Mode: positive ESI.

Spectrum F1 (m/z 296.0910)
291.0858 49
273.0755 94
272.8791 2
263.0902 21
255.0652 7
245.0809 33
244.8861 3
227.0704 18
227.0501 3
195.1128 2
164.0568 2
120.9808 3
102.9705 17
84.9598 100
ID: Unassigned. Eluted at 53 s.

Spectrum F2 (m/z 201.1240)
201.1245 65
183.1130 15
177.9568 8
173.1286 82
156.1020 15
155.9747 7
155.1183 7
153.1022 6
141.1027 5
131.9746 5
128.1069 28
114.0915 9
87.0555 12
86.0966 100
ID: Likely formula C9H16N2O3 ([M+H]+, ion C9H17N2O3+). Class: Carboxylic acids and derivatives. Eluted at 55 s.
Structure candidates for C9H16N2O3 [M+H]+, most likely first: 0.30 CC(C)CC1N=C(O)C(CO)N=C1O; 0.26 Cyclo-(Ile-Ser), CCC(C)C1NC(=O)C(CO)NC1=O; 0.44 none of these
Peak formulas, by exact mass: m/z 86.0966 C5H12N+; m/z 87.0555 C3H7N2O+; m/z 114.0915 C6H12NO+; m/z 128.1069 C7H14NO+; m/z 141.1027 C7H13N2O+; m/z 153.1022 C8H13N2O+; m/z 155.1183 C8H15N2O+; m/z 156.1020 C8H14NO2+; m/z 173.1286 C8H17N2O2+; m/z 183.1130 C9H15N2O2+; m/z 201.1245 C9H17N2O3+ precursor

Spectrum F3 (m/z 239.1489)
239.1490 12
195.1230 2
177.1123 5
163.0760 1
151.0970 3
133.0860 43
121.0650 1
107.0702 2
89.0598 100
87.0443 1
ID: The ion is C10H23O6+. Class: Organooxygen compounds. Possibly formed in the source. Eluted at 55 s.
Peak formulas, by exact mass: m/z 89.0598 C4H9O2+; m/z 133.0860 C6H13O3+; m/z 177.1123 C8H17O4+; m/z 239.1490 C10H23O6+ precursor

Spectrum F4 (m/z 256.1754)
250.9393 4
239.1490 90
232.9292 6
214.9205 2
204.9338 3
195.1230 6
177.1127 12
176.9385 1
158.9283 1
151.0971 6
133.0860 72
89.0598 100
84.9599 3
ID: Best structure, with high confidence: pentaethylene glycol, OCCOCCOCCOCCOCCO (C10H22O6, [M+NH4]+). Class: Organooxygen compounds. Eluted at 56 s.
Structure candidates for C10H22O6 [M+NH4]+, most likely first: 0.91 pentaethylene glycol, OCCOCCOCCOCCOCCO; 0.09 none of these
Peak formulas, by exact mass: m/z 89.0598 C4H9O2+; m/z 133.0860 C6H13O3+; m/z 151.0971 C6H15O4+; m/z 177.1127 C8H17O4+; m/z 195.1230 C8H19O5+; m/z 239.1490 C10H23O6+

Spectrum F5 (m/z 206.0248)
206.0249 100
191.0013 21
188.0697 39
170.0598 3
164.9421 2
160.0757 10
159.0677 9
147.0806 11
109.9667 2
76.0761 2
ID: Unknown. Eluted at 56 s.

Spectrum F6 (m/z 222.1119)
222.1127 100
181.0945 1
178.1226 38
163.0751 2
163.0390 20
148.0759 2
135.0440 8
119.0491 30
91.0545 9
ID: The ion is C12H16NO3+. Eluted at 57 s.
Peak formulas, by exact mass: m/z 91.0545 C7H7+; m/z 119.0491 C8H7O+; m/z 135.0440 C8H7O2+; m/z 148.0759 C9H10NO+; m/z 163.0390 C9H7O3+; m/z 163.0751 C10H11O2+; m/z 178.1226 C11H16NO+; m/z 222.1127 C12H16NO3+ precursor

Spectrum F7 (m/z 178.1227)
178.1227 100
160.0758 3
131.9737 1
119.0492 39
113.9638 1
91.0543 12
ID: The ion is C11H16NO+. Eluted at 58 s.
Structure candidates for C11H16NO [M]+, most likely first: 0.14 trimethyl(phenacyl)azanium, C[N+](C)(C)CC(=O)c1ccccc1; 0.09 (2-formylphenyl)methyl-trimethylazanium, C[N+](C)(C)Cc1ccccc1C=O; 0.07 trimethyl-(4-methylbenzoyl)azanium, Cc1ccc(C(=O)[N+](C)(C)C)cc1; 0.06 [(E)-2-(4-hydroxyphenyl)ethenyl]-trimethylazanium, C[N+](C)(C)C=Cc1ccc(O)cc1; 0.64 none of these
Peak formulas, by exact mass: m/z 91.0543 C7H7+; m/z 119.0492 C8H7O+; m/z 178.1227 C11H16NO+ precursor

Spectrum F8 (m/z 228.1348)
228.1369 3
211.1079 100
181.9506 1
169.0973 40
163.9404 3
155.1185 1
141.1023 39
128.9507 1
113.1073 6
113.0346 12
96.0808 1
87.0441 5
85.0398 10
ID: Likely formula C10H17N3O3 ([M+H]+, ion C10H18N3O3+). Class: Carboxylic acids and derivatives. Eluted at 58 s.
Structure candidates for C10H17N3O3 [M+H]+, most likely first: 0.39 Cordycedipeptide A, CCC(C)C1NC(=O)C(CC(N)=O)NC1=O; 0.20 CC(C)CC1NC(=O)C(CC(N)=O)NC1=O; 0.41 none of these
Peak formulas, by exact mass: m/z 85.0398 C3H5N2O+; m/z 87.0441 C4H7O2+; m/z 113.0346 C4H5N2O2+; m/z 113.1073 C6H13N2+; m/z 141.1023 C7H13N2O+; m/z 169.0973 C8H13N2O2+; m/z 211.1079 C10H15N2O3+; m/z 228.1369 C10H18N3O3+ precursor

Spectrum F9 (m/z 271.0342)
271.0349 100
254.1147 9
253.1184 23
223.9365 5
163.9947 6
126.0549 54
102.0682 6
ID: Not annotated. Eluted at 58 s.

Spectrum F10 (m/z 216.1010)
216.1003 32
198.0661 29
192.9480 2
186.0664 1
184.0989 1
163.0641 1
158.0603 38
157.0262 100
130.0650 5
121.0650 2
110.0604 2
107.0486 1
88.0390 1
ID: Not annotated. Eluted at 58 s.

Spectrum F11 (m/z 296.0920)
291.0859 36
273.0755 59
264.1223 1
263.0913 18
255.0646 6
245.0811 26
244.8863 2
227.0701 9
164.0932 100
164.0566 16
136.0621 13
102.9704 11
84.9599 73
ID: Unknown. Eluted at 59 s.

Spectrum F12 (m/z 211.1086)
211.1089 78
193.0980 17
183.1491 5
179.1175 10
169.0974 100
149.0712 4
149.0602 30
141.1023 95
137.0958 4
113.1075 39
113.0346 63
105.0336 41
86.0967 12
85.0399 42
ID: The ion is C10H15N2O3+. Class: Carboxylic acids and derivatives. Eluted at 60 s.
Structure candidates for C10H16N2O4 [M+H-H2O]+, most likely first: 0.29 CC(C)CC1NC(=O)C(CC(=O)O)NC1=O; 0.71 none of these
Peak formulas, by exact mass: m/z 85.0399 C3H5N2O+; m/z 86.0967 C5H12N+; m/z 105.0336 C7H5O+; m/z 113.0346 C4H5N2O2+; m/z 113.1075 C6H13N2+; m/z 141.1023 C7H13N2O+; m/z 149.0602 C9H9O2+; m/z 169.0974 C8H13N2O2+; m/z 193.0980 C10H13N2O2+; m/z 211.1089 C10H15N2O3+ precursor

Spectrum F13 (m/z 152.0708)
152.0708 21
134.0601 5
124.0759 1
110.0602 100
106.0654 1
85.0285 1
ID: The ion is C8H10NO2+. Eluted at 60 s.
Peak formulas, by exact mass: m/z 110.0602 C6H8NO+; m/z 134.0601 C8H8NO+; m/z 152.0708 C8H10NO2+ precursor

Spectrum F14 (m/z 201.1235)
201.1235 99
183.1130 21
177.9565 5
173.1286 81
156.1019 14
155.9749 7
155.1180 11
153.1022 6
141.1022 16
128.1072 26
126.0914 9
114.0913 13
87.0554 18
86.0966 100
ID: Likely formula C9H16N2O3 ([M+H]+, ion C9H17N2O3+). Class: Carboxylic acids and derivatives. Eluted at 60 s.
Structure candidates for C9H16N2O3 [M+H]+, most likely first: 0.30 CC(C)CC1N=C(O)C(CO)N=C1O; 0.26 Cyclo-(Ile-Ser), CCC(C)C1NC(=O)C(CO)NC1=O; 0.44 none of these
Peak formulas, by exact mass: m/z 86.0966 C5H12N+; m/z 87.0554 C3H7N2O+; m/z 114.0913 C6H12NO+; m/z 126.0914 C7H12NO+; m/z 128.1072 C7H14NO+; m/z 141.1022 C7H13N2O+; m/z 153.1022 C8H13N2O+; m/z 155.1180 C8H15N2O+; m/z 156.1019 C8H14NO2+; m/z 173.1286 C8H17N2O2+; m/z 183.1130 C9H15N2O2+; m/z 201.1235 C9H17N2O3+ precursor

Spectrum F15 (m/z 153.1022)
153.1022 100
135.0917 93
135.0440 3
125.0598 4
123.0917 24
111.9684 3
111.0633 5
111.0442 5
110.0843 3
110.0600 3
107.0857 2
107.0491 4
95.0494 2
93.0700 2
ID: The ion is C8H13N2O+. Eluted at 60 s.
Structure candidates for C8H12N2O [M+H]+, most likely first: 0.08 2-(3,6-dimethylpyrazin-2-yl)ethanol, Cc1cnc(C)c(CCO)n1; 0.04 Cc1cnc(CCO)c(C)n1 (in silico); 0.88 none of these
Peak formulas, by exact mass: m/z 107.0491 C7H7O+; m/z 123.0917 C7H11N2+; m/z 135.0917 C8H11N2+; m/z 153.1022 C8H13N2O+ precursor

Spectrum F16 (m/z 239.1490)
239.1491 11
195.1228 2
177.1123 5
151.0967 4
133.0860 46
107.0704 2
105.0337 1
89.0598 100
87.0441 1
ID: The ion is C10H23O6+. Possibly formed in the source. Eluted at 61 s.
Peak formulas, by exact mass: m/z 89.0598 C4H9O2+; m/z 133.0860 C6H13O3+; m/z 177.1123 C8H17O4+; m/z 239.1491 C10H23O6+ precursor

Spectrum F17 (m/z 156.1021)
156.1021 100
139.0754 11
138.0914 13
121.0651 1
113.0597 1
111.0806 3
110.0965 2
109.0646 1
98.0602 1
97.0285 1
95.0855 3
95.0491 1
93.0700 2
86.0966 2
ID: The ion is C8H14NO2+. Eluted at 62 s.
Peak formulas, by exact mass: m/z 86.0966 C5H12N+; m/z 93.0700 C7H9+; m/z 95.0491 C6H7O+; m/z 95.0855 C7H11+; m/z 97.0285 C5H5O2+; m/z 98.0602 C5H8NO+; m/z 109.0646 C7H9O+; m/z 110.0965 C7H12N+; m/z 111.0806 C7H11O+; m/z 113.0597 C6H9O2+; m/z 121.0651 C8H9O+; m/z 138.0914 C8H12NO+; m/z 139.0754 C8H11O2+; m/z 156.1021 C8H14NO2+ precursor

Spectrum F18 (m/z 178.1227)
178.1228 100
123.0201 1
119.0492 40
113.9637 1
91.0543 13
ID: The ion is C11H16NO+. Eluted at 63 s.
Peak formulas, by exact mass: m/z 91.0543 C7H7+; m/z 119.0492 C8H7O+; m/z 178.1228 C11H16NO+ precursor

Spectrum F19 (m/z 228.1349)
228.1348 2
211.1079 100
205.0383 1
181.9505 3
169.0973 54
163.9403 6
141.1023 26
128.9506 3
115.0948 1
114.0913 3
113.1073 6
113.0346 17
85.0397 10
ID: Likely formula C10H17N3O3 ([M+H]+, ion C10H18N3O3+). Class: Carboxylic acids and derivatives. Eluted at 63 s.
Structure candidates for C10H17N3O3 [M+H]+, most likely first: 0.39 Cordycedipeptide A, CCC(C)C1NC(=O)C(CC(N)=O)NC1=O; 0.20 CC(C)CC1NC(=O)C(CC(N)=O)NC1=O; 0.41 none of these
Peak formulas, by exact mass: m/z 85.0397 C3H5N2O+; m/z 113.0346 C4H5N2O2+; m/z 113.1073 C6H13N2+; m/z 141.1023 C7H13N2O+; m/z 169.0973 C8H13N2O2+; m/z 211.1079 C10H15N2O3+; m/z 228.1348 C10H18N3O3+ precursor

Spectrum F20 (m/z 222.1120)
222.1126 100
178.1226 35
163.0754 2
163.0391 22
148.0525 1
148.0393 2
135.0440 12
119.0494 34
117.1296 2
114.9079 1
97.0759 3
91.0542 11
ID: The ion is C12H16NO3+. Eluted at 64 s.
Peak formulas, by exact mass: m/z 91.0542 C7H7+; m/z 119.0494 C8H7O+; m/z 135.0440 C8H7O2+; m/z 148.0393 C8H6NO2+; m/z 163.0391 C9H7O3+; m/z 163.0754 C10H11O2+; m/z 178.1226 C11H16NO+; m/z 222.1126 C12H16NO3+ precursor

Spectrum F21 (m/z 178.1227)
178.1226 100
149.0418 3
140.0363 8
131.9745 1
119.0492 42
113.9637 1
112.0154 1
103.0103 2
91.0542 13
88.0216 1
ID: The ion is C11H16NO+. Eluted at 69 s.
Structure candidates for C11H16NO [M]+, most likely first: 0.15 trimethyl(phenacyl)azanium, C[N+](C)(C)CC(=O)c1ccccc1; 0.85 none of these
Peak formulas, by exact mass: m/z 91.0542 C7H7+; m/z 119.0492 C8H7O+; m/z 178.1226 C11H16NO+ precursor

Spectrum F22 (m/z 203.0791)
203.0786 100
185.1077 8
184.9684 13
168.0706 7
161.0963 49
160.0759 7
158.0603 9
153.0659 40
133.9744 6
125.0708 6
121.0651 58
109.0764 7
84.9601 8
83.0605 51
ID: The ion is C9H12N2NaO2+. Another ion of the same compound would help confirm this. Eluted at 72 s.
Peak formulas, by exact mass: m/z 83.0605 C4H7N2+; m/z 109.0764 C6H9N2+; m/z 121.0651 C8H9O+; m/z 125.0708 C6H9N2O+; m/z 153.0659 C7H9N2O2+; m/z 203.0786 C9H12N2NaO2+ precursor

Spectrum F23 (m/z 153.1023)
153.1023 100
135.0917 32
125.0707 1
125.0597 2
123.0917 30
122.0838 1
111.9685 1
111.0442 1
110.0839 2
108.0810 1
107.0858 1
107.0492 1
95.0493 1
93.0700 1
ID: The ion is C8H13N2O+. Eluted at 72 s.
Peak formulas, by exact mass: m/z 123.0917 C7H11N2+; m/z 135.0917 C8H11N2+; m/z 153.1023 C8H13N2O+ precursor

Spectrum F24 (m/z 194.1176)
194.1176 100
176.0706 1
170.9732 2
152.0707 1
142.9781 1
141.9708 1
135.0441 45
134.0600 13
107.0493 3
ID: The ion is C11H16NO2+. Eluted at 74 s.
Structure candidates for C11H16NO2 [M]+, most likely first: 0.15 (4-carboxyphenyl)methyl-trimethylazanium, C[N+](C)(C)Cc1ccc(C(=O)O)cc1; 0.07 C[N+](C)(C)CC(=O)c1ccc(O)cc1 (in silico); 0.78 none of these
Peak formulas, by exact mass: m/z 107.0493 C7H7O+; m/z 134.0600 C8H8NO+; m/z 135.0441 C8H7O2+; m/z 194.1176 C11H16NO2+ precursor

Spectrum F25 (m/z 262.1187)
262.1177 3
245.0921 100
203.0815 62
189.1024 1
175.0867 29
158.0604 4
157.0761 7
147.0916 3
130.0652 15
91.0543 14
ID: The ion is C13H16N3O3+. Eluted at 74 s.
Peak formulas, by exact mass: m/z 91.0543 C7H7+; m/z 130.0652 C9H8N+; m/z 157.0761 C10H9N2+; m/z 175.0867 C10H11N2O+; m/z 203.0815 C11H11N2O2+; m/z 245.0921 C13H13N2O3+; m/z 262.1177 C13H16N3O3+ precursor

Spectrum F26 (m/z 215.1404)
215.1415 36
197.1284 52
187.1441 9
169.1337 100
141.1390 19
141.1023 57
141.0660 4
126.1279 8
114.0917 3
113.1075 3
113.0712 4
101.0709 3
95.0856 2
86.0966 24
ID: Likely formula C10H18N2O3 ([M+H]+, ion C10H19N2O3+). Eluted at 75 s.
Structure candidates for C10H18N2O3 [M+H]+, most likely first: 0.20 CC(C)CC1NC(=O)C(C(C)O)NC1=O; 0.08 3-butan-2-yl-6-(1-hydroxyethyl)piperazine-2,5-dione, CCC(C)C1NC(=O)C(C(C)O)NC1=O (in silico); 0.72 none of these
Peak formulas, by exact mass: m/z 86.0966 C5H12N+; m/z 126.1279 C8H16N+; m/z 141.1023 C7H13N2O+; m/z 141.1390 C8H17N2+; m/z 169.1337 C9H17N2O+; m/z 187.1441 C9H19N2O2+; m/z 197.1284 C10H17N2O2+; m/z 215.1415 C10H19N2O3+ precursor

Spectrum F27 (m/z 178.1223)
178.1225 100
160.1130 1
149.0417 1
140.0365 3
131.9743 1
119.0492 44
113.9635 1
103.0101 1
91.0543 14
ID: The ion is C11H16NO+. Eluted at 75 s.
Structure candidates for C11H16NO [M]+, most likely first: 0.15 trimethyl(phenacyl)azanium, C[N+](C)(C)CC(=O)c1ccccc1; 0.85 none of these
Peak formulas, by exact mass: m/z 91.0543 C7H7+; m/z 119.0492 C8H7O+; m/z 178.1225 C11H16NO+ precursor

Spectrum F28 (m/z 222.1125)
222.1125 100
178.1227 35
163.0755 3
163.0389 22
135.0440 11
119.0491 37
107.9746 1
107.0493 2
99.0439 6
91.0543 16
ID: The ion is C12H16NO3+. Eluted at 75 s.
Peak formulas, by exact mass: m/z 91.0543 C7H7+; m/z 99.0439 C5H7O2+; m/z 107.0493 C7H7O+; m/z 119.0491 C8H7O+; m/z 135.0440 C8H7O2+; m/z 163.0389 C9H7O3+; m/z 163.0755 C10H11O2+; m/z 178.1227 C11H16NO+; m/z 222.1125 C12H16NO3+ precursor

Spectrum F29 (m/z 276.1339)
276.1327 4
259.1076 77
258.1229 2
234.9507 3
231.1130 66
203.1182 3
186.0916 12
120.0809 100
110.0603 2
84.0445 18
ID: The ion is C14H18N3O3+. Class: Carboxylic acids and derivatives. Eluted at 78 s.
Structure candidates for C14H17N3O3 [M+H]+, most likely first: 0.30 Cyclo(S-Phe-S-Gln), NC(=O)CCC1NC(=O)C(Cc2ccccc2)NC1=O; 0.70 none of these
Peak formulas, by exact mass: m/z 84.0445 C4H6NO+; m/z 120.0809 C8H10N+; m/z 186.0916 C12H12NO+; m/z 231.1130 C13H15N2O2+; m/z 259.1076 C14H15N2O3+; m/z 276.1327 C14H18N3O3+ precursor

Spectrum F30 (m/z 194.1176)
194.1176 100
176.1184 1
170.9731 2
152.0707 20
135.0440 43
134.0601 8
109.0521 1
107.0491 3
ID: The ion is C11H16NO2+. Eluted at 80 s.
Structure candidates, most likely first: 0.14 isoproterenol, CC(C)NCC(O)c1ccc(O)c(O)c1 as [M+H-H2O]+; 0.06 2-phenyl-2-(propan-2-ylamino)acetic acid, CC(C)NC(C(=O)O)c1ccccc1 as [M+H]+; 0.05 (4-carboxyphenyl)methyl-trimethylazanium, C[N+](C)(C)Cc1ccc(C(=O)O)cc1 as [M]+; 0.04 2-phenyl-2-(propylamino)acetic acid, CCCNC(C(=O)O)c1ccccc1 as [M+H]+; 0.71 none of these
Peak formulas, by exact mass: m/z 107.0491 C7H7O+; m/z 134.0601 C8H8NO+; m/z 135.0440 C8H7O2+; m/z 152.0707 C8H10NO2+; m/z 194.1176 C11H16NO2+ precursor

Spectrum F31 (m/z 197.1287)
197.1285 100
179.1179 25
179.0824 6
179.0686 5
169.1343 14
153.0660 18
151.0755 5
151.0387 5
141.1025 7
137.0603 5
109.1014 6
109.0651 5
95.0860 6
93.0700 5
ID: The ion is C10H17N2O2+. Eluted at 80 s.
Peak formulas, by exact mass: m/z 93.0700 C7H9+; m/z 95.0860 C7H11+; m/z 109.0651 C7H9O+; m/z 109.1014 C8H13+; m/z 137.0603 C8H9O2+; m/z 141.1025 C7H13N2O+; m/z 151.0755 C9H11O2+; m/z 153.0660 C7H9N2O2+; m/z 169.1343 C9H17N2O+; m/z 179.1179 C10H15N2O+; m/z 197.1285 C10H17N2O2+ precursor

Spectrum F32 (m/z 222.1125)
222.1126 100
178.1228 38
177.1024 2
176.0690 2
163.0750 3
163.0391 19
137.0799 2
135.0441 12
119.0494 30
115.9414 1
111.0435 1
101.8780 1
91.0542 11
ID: The ion is C12H16NO3+. Eluted at 82 s.
Peak formulas, by exact mass: m/z 91.0542 C7H7+; m/z 119.0494 C8H7O+; m/z 135.0441 C8H7O2+; m/z 163.0391 C9H7O3+; m/z 163.0750 C10H11O2+; m/z 178.1228 C11H16NO+; m/z 222.1126 C12H16NO3+ precursor

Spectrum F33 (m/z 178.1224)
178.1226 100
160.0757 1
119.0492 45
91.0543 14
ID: The ion is C11H16NO+. Eluted at 86 s.
Structure candidates for C11H16NO [M]+, most likely first: 0.19 trimethyl(phenacyl)azanium, C[N+](C)(C)CC(=O)c1ccccc1; 0.06 [(E)-2-(4-hydroxyphenyl)ethenyl]-trimethylazanium, C[N+](C)(C)C=Cc1ccc(O)cc1; 0.06 trimethyl-(4-methylbenzoyl)azanium, Cc1ccc(C(=O)[N+](C)(C)C)cc1; 0.04 (2-formylphenyl)methyl-trimethylazanium, C[N+](C)(C)Cc1ccccc1C=O; 0.65 none of these
Peak formulas, by exact mass: m/z 91.0543 C7H7+; m/z 119.0492 C8H7O+; m/z 178.1226 C11H16NO+ precursor

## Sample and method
Source: Amycolatopsis
Acquired on: Q-Exactive
Study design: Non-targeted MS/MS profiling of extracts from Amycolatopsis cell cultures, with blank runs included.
Preparation in this study: Cell culture extracts analysed by LC-MS/MS on a Q-Exactive instrument.
Material: cell culture extract
Method: Q-Exactive LC-MS/MS
Data set: Amycolatopsis Extracts
Tags: Amycolatopsis, LC-MS/MS, extracts
